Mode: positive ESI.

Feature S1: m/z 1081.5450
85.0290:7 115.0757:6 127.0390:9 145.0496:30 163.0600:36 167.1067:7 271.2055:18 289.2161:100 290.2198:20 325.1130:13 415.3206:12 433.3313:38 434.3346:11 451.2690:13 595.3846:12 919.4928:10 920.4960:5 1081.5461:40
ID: Ion formula C51H85O24+; adduct and structure open. Class: Steroids and steroid derivatives. (p = 0.99). Eluted at 3.8 min.
Peaks: 85.0290 C4H5O2+ | 115.0757 C6H11O2+ | 127.0390 C6H7O3+ | 145.0496 C6H9O4+ | 163.0600 C6H11O5+ | 167.1067 C10H15O2+ | 271.2055 C19H27O+ | 289.2161 C19H29O2+ | 325.1130 C12H21O10+ | 415.3206 C27H43O3+ | 433.3313 C27H45O4+ | 451.2690 C25H39O7+ | 595.3846 C33H55O9+ | 919.4928 C45H75O19+ | 1081.5461 precursor

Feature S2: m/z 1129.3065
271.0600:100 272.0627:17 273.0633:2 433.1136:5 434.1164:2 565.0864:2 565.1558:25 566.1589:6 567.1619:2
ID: Ion formula C52H57O28+; adduct and structure open. (p = 0.99). Eluted at 3.7 min.
Peaks: 271.0600 C15H11O5+ | 433.1136 C21H21O10+
Chance of each structure for C26H28O14 [2M+H]+: 0.17 Apiin, O=c1cc(-c2ccc(O)cc2)oc2cc(OC3OC(CO)C(O)C(O)C3OC3OCC(O)(CO)C3O)cc(O)c12 | 0.83 not listed

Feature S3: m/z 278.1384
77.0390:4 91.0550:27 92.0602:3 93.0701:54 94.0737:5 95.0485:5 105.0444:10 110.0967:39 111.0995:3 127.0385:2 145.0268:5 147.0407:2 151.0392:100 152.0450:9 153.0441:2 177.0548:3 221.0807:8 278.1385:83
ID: [M+H]+, C15H19NO4, N1C2CCC1CC(OC(=O)c1ccc(O)c(OC)c1)C2, Convolidine [level 2]. Eluted at 3.1 min.
Peaks: 77.0390 C6H5+ phenyl | 91.0550 C7H7+ | 93.0701 C7H9+ | 110.0967 C7H12N+ from *C1CC2CCC(C1)N2 | 151.0392 C8H7O3+ from *C(=O)c1ccc(O)c(OC)c1 | 278.1385 precursor

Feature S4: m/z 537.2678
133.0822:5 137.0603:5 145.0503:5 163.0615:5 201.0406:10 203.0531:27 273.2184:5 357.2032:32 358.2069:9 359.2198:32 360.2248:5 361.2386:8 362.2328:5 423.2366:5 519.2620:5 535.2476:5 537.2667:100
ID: C26H42NaO10+; most likely C26H42O10 as [M+Na]+. No structure assigned. (p = 0.92). Eluted at 4.1 min.
Peaks: 137.0603 C8H9O2+ | 145.0503 C6H9O4+ | 201.0406 C8H9O6+ | 203.0531 C6H12NaO6+ | 273.2184 C17H30NaO+ | 357.2032 C20H30NaO4+ | 359.2198 C20H32NaO4+ | 361.2386 C22H33O4+ | 423.2366 C21H36NaO7+ | 537.2667 precursor

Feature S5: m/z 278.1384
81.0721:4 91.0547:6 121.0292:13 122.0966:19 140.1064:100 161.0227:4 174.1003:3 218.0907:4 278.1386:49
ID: C15H20NO4+; most likely C15H19NO4 as [M+H]+. No structure assigned. Class: Benzene and substituted derivatives. (p = 0.99). Eluted at 2.1 min.
Peaks: 91.0547 C7H7+ | 121.0292 C7H5O2+ | 122.0966 C8H12N+ | 140.1064 C8H14NO+ | 161.0227 C9H5O3+ | 278.1386 precursor

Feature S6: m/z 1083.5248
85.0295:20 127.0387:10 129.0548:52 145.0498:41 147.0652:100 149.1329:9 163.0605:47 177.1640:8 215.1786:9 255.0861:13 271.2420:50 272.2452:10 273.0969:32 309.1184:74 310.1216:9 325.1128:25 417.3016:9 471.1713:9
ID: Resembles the [M+H-H2O]+ spectrum of Capsianoside ii (C=CC(C)(CCC=C(C)CCC=C(C)CCC=C(C)COC1OC(C)C(O)C(OC2OC(COC3OC(C)C(O)C(O)C3O)C(O)C(O)C2O)C1O)OC1OC(CO)C(O)C(O)C1OC1OC(CO)C(O)C(O)C1O, m/z 1067.5269); the precursor differs by +O. That gives C50H83O25+. The scaffold is a hypothesis. Eluted at 4.4 min.
Peaks: 85.0295 C4H5O2+ | 127.0387 C6H7O3+ | 129.0548 C6H9O3+ | 145.0498 C6H9O4+ | 147.0652 C6H11O4+ | 149.1329 C11H17+ | 163.0605 C6H11O5+ | 255.0861 C12H15O6+ | 271.2420 C20H31+ | 273.0969 C12H17O7+ | 309.1184 C12H21O9+ | 325.1128 C12H21O10+ | 417.3016 C26H41O4+ | 471.1713 C18H31O14+

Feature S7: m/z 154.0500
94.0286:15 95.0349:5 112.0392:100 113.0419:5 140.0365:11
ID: C7H8NO3+; most likely C7H7NO3 as [M+H]+. No structure assigned. Class: Pyridines and derivatives. (p = 0.99). Eluted at 2.3 min.
Peaks: 94.0286 C5H4NO+ (C2H4O2 lost) | 112.0392 C5H6NO2+ (C2H2O lost)

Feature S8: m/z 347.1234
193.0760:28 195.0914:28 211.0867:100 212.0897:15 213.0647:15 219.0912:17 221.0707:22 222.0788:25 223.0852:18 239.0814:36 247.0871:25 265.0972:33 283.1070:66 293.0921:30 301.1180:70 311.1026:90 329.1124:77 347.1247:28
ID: C17H19N2O6+; most likely C17H18N2O6 as [M+H]+. No structure assigned. (p = 0.99). Eluted at 3.0 min.
Peaks: 193.0760 C13H9N2+ | 195.0914 C13H11N2+ | 211.0867 C13H11N2O+ | 219.0912 C15H11N2+ | 221.0707 C14H9N2O+ | 222.0788 C14H10N2O+• | 223.0852 C11H13NO4+• | 239.0814 C14H11N2O2+ | 247.0871 C16H11N2O+ | 265.0972 C16H13N2O2+ (CH6O4 lost) | 283.1070 C16H15N2O3+ (CH2O2 + H2O lost) | 293.0921 C17H13N2O3+ (3 H2O lost) | 301.1180 C16H17N2O4+ (CH2O2 lost) | 311.1026 C17H15N2O4+ (2 H2O lost) | 329.1124 C17H17N2O5+ (H2O lost) | 347.1247 precursor
Chance of each structure for C17H18N2O6 [M+H]+: 0.14 O=C(O)c1cc2c([nH]c3ccccc32)c(C(O)CC(O)C(O)CO)n1 (in silico) | 0.86 not listed

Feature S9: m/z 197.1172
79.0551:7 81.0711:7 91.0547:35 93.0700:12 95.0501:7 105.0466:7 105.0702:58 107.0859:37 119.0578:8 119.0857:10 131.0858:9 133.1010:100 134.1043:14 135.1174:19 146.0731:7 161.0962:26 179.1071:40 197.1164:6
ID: Putatively Loliolide (C11H16O3, [M+H]+): CC1(C)CC(O)CC2(C)OC(=O)C=C12. Eluted at 3.6 min.
Peaks: 79.0551 C6H7+ | 91.0547 C7H7+ | 93.0700 C7H9+ | 95.0501 C6H7O+ | 105.0702 C8H9+ (C3H8O3 lost) | 107.0859 C8H11+ (C3H6O3 lost) | 119.0857 C9H11+ (C2H6O3 lost) | 131.0858 C10H11+ (CH6O3 lost) | 133.1010 C10H13+ (CH2O2 + H2O lost) | 135.1174 C10H15+ (CH2O3 lost) | 161.0962 C11H13O+ (2 H2O lost) | 179.1071 C11H15O2+ (H2O lost) | 197.1164 precursor

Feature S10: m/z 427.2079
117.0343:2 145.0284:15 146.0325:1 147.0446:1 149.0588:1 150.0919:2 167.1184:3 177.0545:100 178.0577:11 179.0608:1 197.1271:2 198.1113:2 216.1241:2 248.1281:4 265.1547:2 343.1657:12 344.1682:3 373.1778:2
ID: C20H31N2O8+; most likely C20H30N2O8 as [M+H]+. No structure assigned. Class: Cinnamic acids and derivatives. (p = 0.95). Eluted at 2.6 min.
Peaks: 145.0284 C9H5O2+ | 177.0545 C10H9O3+ | 343.1657 C19H23N2O4+ (CH8O4 lost)
Chance of each structure for C20H30N2O8 [M+H]+: 0.21 COc1cc(C=CC(=O)NCCCCNCC(=O)C(O)C(O)C(O)CO)ccc1O (in silico) | 0.79 not listed

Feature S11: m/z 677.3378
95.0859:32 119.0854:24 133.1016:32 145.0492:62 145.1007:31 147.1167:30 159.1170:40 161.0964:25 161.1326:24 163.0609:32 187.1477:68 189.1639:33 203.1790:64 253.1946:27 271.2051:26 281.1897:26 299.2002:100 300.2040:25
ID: Ion formula C32H53O15+; adduct and structure open. (p = 0.96). Eluted at 4.1 min.
Peaks: 95.0859 C7H11+ | 119.0854 C9H11+ | 133.1016 C10H13+ | 145.0492 C6H9O4+ | 145.1007 C11H13+ | 147.1167 C11H15+ | 159.1170 C12H15+ | 161.0964 C11H13O+ | 161.1326 C12H17+ | 163.0609 C6H11O5+ | 187.1477 C14H19+ | 189.1639 C14H21+ | 203.1790 C15H23+ | 253.1946 C19H25+ | 271.2051 C19H27O+ | 281.1897 C20H25O+ | 299.2002 C20H27O2+

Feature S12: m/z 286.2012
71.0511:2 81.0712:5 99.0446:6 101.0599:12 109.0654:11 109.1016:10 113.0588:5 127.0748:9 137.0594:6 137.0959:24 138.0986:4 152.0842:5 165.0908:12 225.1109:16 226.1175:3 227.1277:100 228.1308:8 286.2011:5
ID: Ion formula C15H28NO4+; adduct and structure open. (p = 0.99). Eluted at 3.4 min.
Peaks: 99.0446 C5H7O2+ | 101.0599 C5H9O2+ | 109.0654 C7H9O+ | 109.1016 C8H13+ | 127.0748 C7H11O2+ | 137.0594 C8H9O2+ | 137.0959 C9H13O+ | 227.1277 C12H19O4+ (C3H9N lost) | 286.2011 precursor

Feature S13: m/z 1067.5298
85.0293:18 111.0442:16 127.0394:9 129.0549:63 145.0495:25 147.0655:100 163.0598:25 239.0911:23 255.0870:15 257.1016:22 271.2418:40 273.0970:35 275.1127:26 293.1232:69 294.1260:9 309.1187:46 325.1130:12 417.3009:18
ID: Ion formula C50H83O24+; adduct and structure open. (p = 0.99). Eluted at 4.6 min.
Peaks: 85.0293 C4H5O2+ | 111.0442 C6H7O2+ | 127.0394 C6H7O3+ | 129.0549 C6H9O3+ | 145.0495 C6H9O4+ | 147.0655 C6H11O4+ | 163.0598 C6H11O5+ | 239.0911 C12H15O5+ | 255.0870 C12H15O6+ | 257.1016 C12H17O6+ | 271.2418 C20H31+ | 273.0970 C12H17O7+ | 275.1127 C12H19O7+ | 293.1232 C12H21O8+ | 309.1187 C12H21O9+ | 325.1130 C12H21O10+ | 417.3009 C26H41O4+

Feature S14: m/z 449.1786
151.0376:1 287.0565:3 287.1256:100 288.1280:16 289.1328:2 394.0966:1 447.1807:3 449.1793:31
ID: C21H30NaO9+; most likely C21H30O9 as [M+Na]+. No structure assigned. (p = 0.93). Eluted at 3.6 min.
Peaks: 287.1256 C15H20NaO4+ | 449.1793 precursor

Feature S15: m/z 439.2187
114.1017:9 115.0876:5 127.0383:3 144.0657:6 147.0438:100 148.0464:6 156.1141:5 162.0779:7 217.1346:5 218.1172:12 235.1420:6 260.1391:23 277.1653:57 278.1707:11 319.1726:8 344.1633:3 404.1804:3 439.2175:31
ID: C20H31N4O7+; most likely C20H30N4O7 as [M+H]+. No structure assigned. Class: Cinnamic acids and derivatives. (p = 0.99). Eluted at 2.4 min.
Peaks: 114.1017 C5H12N3+ | 115.0876 C5H11N2O+ | 144.0657 C6H10NO3+ | 147.0438 C9H7O2+ | 156.1141 C7H14N3O+ | 217.1346 C13H17N2O+ | 218.1172 C13H16NO2+ | 260.1391 C14H18N3O2+ | 439.2175 precursor
Chance of each structure for C20H30N4O7 [M+H]+: 0.15 N=C(NCCCCNC(=O)C=Cc1ccc(O)cc1)NC1OC(CO)C(O)C(O)C1O (in silico) | 0.85 not listed

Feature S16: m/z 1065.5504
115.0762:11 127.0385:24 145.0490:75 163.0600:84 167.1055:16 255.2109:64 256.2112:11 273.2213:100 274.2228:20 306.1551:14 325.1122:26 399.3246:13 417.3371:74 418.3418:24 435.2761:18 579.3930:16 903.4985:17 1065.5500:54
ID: Tomatoside A, CC(CCC1(O)OC2CC3C4CCC5CC(OC6OC(CO)C(OC7OC(CO)C(O)C(O)C7OC7OC(CO)C(O)C(O)C7O)C(O)C6O)CCC5(C)C4CCC3(C)C2C1C)COC1OC(CO)C(O)C(O)C1O or a close isomer (C51H86O24, [M+H-H2O]+). Class: Steroids and steroid derivatives. (p = 0.96). Eluted at 4.2 min.
Peaks: 115.0762 C6H11O2+ | 127.0385 C6H7O3+ | 145.0490 C6H9O4+ | 163.0600 C6H11O5+ | 255.2109 C19H27+ | 273.2213 C19H29O+ | 325.1122 C12H21O10+ | 417.3371 C27H45O3+ | 435.2761 C25H39O6+ | 903.4985 C45H75O18+ | 1065.5500 precursor

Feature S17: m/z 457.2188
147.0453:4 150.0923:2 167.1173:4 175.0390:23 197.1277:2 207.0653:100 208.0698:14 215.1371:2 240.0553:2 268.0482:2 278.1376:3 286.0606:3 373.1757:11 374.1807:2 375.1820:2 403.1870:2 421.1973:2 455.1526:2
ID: C21H33N2O9+; most likely C21H32N2O9 as [M+H]+. No structure assigned. (p = 0.90). Eluted at 3.0 min.
Peaks: 167.1173 C9H15N2O+ | 175.0390 C10H7O3+ | 207.0653 C11H11O4+ | 373.1757 C20H25N2O5+ (CH8O4 lost)
Chance of each structure for C21H32N2O9 [M+H]+: 0.21 COc1cc(C=CC(=O)NCCCCNCC(=O)C(O)C(O)C(O)CO)cc(OC)c1O (in silico) | 0.79 not listed

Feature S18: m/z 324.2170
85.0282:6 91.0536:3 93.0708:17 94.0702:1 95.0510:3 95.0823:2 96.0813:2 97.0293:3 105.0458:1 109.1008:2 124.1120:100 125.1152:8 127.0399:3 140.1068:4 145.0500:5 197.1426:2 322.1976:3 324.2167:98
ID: C18H30NO4+; most likely C18H29NO4 as [M+H]+. No structure assigned. (p = 0.96). Eluted at 3.8 min.
Peaks: 85.0282 C4H5O2+ | 93.0708 C7H9+ | 124.1120 C8H14N+ | 140.1068 C8H14NO+ | 145.0500 C6H9O4+ | 324.2167 precursor
Chance of each structure for C18H29NO4 [M+H]+: 0.24 CN1C2CCC1CC(OC(=O)C1C(O)C(O)C3CC1C3(C)C)C2 | 0.76 not listed

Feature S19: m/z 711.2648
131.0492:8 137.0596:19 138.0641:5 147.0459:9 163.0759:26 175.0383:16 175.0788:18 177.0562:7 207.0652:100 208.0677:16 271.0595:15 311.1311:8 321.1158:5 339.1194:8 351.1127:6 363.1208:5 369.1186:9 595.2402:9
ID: Ion formula C37H43O14+; adduct and structure open. Another ion of the same compound would help confirm this. (p = 0.94). Eluted at 4.0 min.
Peaks: 131.0492 C9H7O+ | 137.0596 C8H9O2+ | 163.0759 C10H11O2+ | 175.0383 C10H7O3+ | 207.0652 C11H11O4+ | 271.0595 C15H11O5+ | 351.1127 C10H23O13+ | 369.1186 C17H21O9+ | 595.2402 C29H39O13+

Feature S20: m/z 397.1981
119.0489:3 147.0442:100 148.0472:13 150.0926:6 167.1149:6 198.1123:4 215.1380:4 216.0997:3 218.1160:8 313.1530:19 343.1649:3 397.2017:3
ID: C19H29N2O7+; most likely C19H28N2O7 as [M+H]+. No structure assigned. (p = 0.97). Eluted at 2.2 min.
Peaks: 147.0442 C9H7O2+ | 313.1530 C15H23NO6+• | 397.2017 precursor
Chance of each structure for C19H28N2O7 [M+H]+: 0.22 O=C(C=Cc1ccc(O)cc1)NCCCCNCC(=O)C(O)C(O)C(O)CO (in silico) | 0.78 not listed

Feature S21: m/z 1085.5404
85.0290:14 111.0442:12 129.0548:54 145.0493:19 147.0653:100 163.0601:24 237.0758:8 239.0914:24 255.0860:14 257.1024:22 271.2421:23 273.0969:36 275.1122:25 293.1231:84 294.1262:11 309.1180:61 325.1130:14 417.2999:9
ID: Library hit: Capsianoside ii; C50H84O25; [M+H]+; C=CC(C)(CCC=C(C)CCC=C(C)CCC=C(C)COC1OC(C)C(O)C(OC2OC(COC3OC(C)C(O)C(O)C3O)C(O)C(O)C2O)C1O)OC1OC(CO)C(O)C(O)C1OC1OC(CO)C(O)C(O)C1O. Stereochemistry is not determined. Eluted at 4.6 min.
Peaks: 85.0290 C4H5O2+ | 111.0442 C6H7O2+ | 129.0548 C6H9O3+ | 145.0493 C6H9O4+ | 147.0653 C6H11O4+ | 163.0601 C6H11O5+ | 237.0758 C12H13O5+ | 239.0914 C12H15O5+ | 255.0860 C12H15O6+ | 257.1024 C12H17O6+ | 271.2421 C20H31+ | 273.0969 C12H17O7+ | 275.1122 C12H19O7+ | 293.1231 C12H21O8+ | 309.1180 C12H21O9+ | 325.1130 C12H21O10+ | 417.2999 C26H41O4+

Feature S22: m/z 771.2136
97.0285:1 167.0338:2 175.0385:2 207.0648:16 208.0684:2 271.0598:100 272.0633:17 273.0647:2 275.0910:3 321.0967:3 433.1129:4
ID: Ion formula C37H39O18+; adduct and structure open. Class: Flavonoids. (p = 0.99). Eluted at 4.0 min.
Peaks: 207.0648 C11H11O4+ | 271.0598 C15H11O5+

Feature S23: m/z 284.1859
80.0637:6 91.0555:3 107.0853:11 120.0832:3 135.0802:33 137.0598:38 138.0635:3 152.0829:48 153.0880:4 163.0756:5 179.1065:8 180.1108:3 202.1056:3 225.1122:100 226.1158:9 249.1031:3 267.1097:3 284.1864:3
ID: Ion formula C15H26NO4+; adduct and structure open. (p = 1.00). Eluted at 3.4 min.
Peaks: 107.0853 C8H11+ | 135.0802 C9H11O+ | 137.0598 C8H9O2+ | 152.0829 C9H12O2+• | 179.1065 C11H15O2+ | 225.1122 C12H17O4+ (C3H9N lost) | 284.1864 precursor

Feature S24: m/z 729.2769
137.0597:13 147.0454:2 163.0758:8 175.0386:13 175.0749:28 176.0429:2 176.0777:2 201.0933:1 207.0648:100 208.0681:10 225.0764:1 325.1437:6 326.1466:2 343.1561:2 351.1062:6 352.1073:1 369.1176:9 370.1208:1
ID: Ion formula C37H45O15+; adduct and structure open. (p = 0.98). Eluted at 4.0 min.
Peaks: 137.0597 C8H9O2+ | 163.0758 C10H11O2+ | 175.0386 C10H7O3+ | 175.0749 C11H11O2+ | 207.0648 C11H11O4+ | 325.1437 C20H21O4+ | 369.1176 C17H21O9+

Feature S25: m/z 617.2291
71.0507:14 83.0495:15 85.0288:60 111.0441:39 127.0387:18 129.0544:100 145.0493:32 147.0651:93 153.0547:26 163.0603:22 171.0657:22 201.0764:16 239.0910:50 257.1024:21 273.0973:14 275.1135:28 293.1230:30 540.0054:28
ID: Ion formula C24H41O18+; adduct and structure open. (p = 0.95). Eluted at 4.6 min.
Peaks: 83.0495 C5H7O+ | 85.0288 C4H5O2+ | 111.0441 C6H7O2+ | 127.0387 C6H7O3+ | 129.0544 C6H9O3+ | 145.0493 C6H9O4+ | 147.0651 C6H11O4+ | 153.0547 C8H9O3+ | 163.0603 C6H11O5+ | 171.0657 C8H11O4+ | 201.0764 C9H13O5+ | 239.0910 C12H15O5+ | 257.1024 C12H17O6+ | 273.0973 C12H17O7+ | 275.1135 C12H19O7+ | 293.1230 C12H21O8+

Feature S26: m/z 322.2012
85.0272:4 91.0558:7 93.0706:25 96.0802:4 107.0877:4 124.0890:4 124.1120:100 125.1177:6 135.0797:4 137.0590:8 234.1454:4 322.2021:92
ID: C18H28NO4+; most likely C18H27NO4 as [M+H]+. No structure assigned. (p = 0.97). Eluted at 3.8 min.
Peaks: 93.0706 C7H9+ | 124.1120 C8H14N+ | 137.0590 C8H9O2+ | 322.2021 precursor

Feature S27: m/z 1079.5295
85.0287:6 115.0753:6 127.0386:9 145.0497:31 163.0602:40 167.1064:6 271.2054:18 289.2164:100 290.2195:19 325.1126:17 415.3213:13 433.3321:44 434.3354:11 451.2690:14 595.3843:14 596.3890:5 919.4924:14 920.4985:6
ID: Ion formula C51H83O24+; adduct and structure open. Class: Steroids and steroid derivatives. (p = 1.00). Eluted at 3.8 min.
Peaks: 85.0287 C4H5O2+ | 115.0753 C6H11O2+ | 127.0386 C6H7O3+ | 145.0497 C6H9O4+ | 163.0602 C6H11O5+ | 167.1064 C10H15O2+ | 271.2054 C19H27O+ | 289.2164 C19H29O2+ | 325.1126 C12H21O10+ | 415.3213 C27H43O3+ | 433.3321 C27H45O4+ | 451.2690 C25H39O7+ | 595.3843 C33H55O9+ | 919.4924 C45H75O19+
Chance of each structure for C51H84O25 [M+H-H2O]+: 0.15 C=C(CCC1(O)OC2CC3C4CCC5CC(OC6OC(CO)C(OC7OC(CO)C(O)C(O)C7OC7OC(CO)C(O)C(O)C7O)C(O)C6O)C(O)CC5(C)C4CCC3(C)C2C1C)COC1OC(CO)C(O)C(O)C1O | 0.06 C=C(CCC1(O)OC2CC3C4CCC5CC(OC6OC(CO)C(OC7OC(CO)C(O)C(O)C7OC7OC(CO)C(O)C(O)C7O)C(O)C6O)CCC5(C)C4CC(O)C3(C)C2C1C)COC1OC(CO)C(O)C(O)C1O | 0.79 not listed

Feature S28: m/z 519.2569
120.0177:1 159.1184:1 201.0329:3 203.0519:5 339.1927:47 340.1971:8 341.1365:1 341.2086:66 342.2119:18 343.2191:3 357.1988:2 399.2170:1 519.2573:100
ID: C26H40NaO9+; most likely C26H40O9 as [M+Na]+. No structure assigned. (p = 0.95). Eluted at 4.5 min.
Peaks: 203.0519 C6H12NaO6+ | 339.1927 C20H28NaO3+ | 341.2086 C20H30NaO3+ | 519.2573 precursor

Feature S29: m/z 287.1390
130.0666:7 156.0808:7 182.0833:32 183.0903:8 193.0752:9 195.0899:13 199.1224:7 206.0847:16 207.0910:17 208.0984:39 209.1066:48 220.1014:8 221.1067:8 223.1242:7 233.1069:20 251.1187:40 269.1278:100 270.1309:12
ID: C16H19N2O3+; most likely C16H18N2O3 as [M+H]+. No structure assigned. Class: Harmala alkaloids. (p = 0.99). Eluted at 3.1 min.
Peaks: 156.0808 C11H10N+ | 182.0833 C12H10N2+• | 195.0899 C10H13NO3+• | 199.1224 C13H15N2+ (C3H4O3 lost) | 206.0847 C14H10N2+• | 207.0910 C14H11N2+ (C2H8O3 lost) | 209.1066 C14H13N2+ (C2H6O3 lost) | 221.1067 C15H13N2+ (CH6O3 lost) | 223.1242 C15H15N2+ (CH2O2 + H2O lost) | 233.1069 C16H13N2+ (3 H2O lost) | 251.1187 C16H15N2O+ (2 H2O lost) | 269.1278 C16H17N2O2+ (H2O lost)
Chance of each structure for C16H18N2O3 [M+H]+: 0.07 5-(9H-pyrido[3,4-b]indol-1-yl)pentane-1,2,5-triol, OCC(O)CCC(O)c1nccc2c1[nH]c1ccccc12 (in silico) | 0.05 CC(C(O)CO)C(O)c1nccc2c1[nH]c1ccccc12 (in silico) | 0.03 OCC(O)C(O)CCc1nccc2c1[nH]c1ccccc12 (in silico) | 0.85 not listed

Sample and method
Source given for the study: food metagenome
MS platform: maXis
Preparation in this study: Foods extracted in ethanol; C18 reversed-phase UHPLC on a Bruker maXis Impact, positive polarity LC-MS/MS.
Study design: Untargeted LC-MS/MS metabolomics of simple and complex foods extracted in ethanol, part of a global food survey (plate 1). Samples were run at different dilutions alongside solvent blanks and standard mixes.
Dose: 10x dilution
Method: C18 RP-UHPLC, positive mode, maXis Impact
Extract: ethanol
Material: food
Study: FOOD Project - Plate 1
Keywords: Global FoodOmics, plate_1, simple and complex
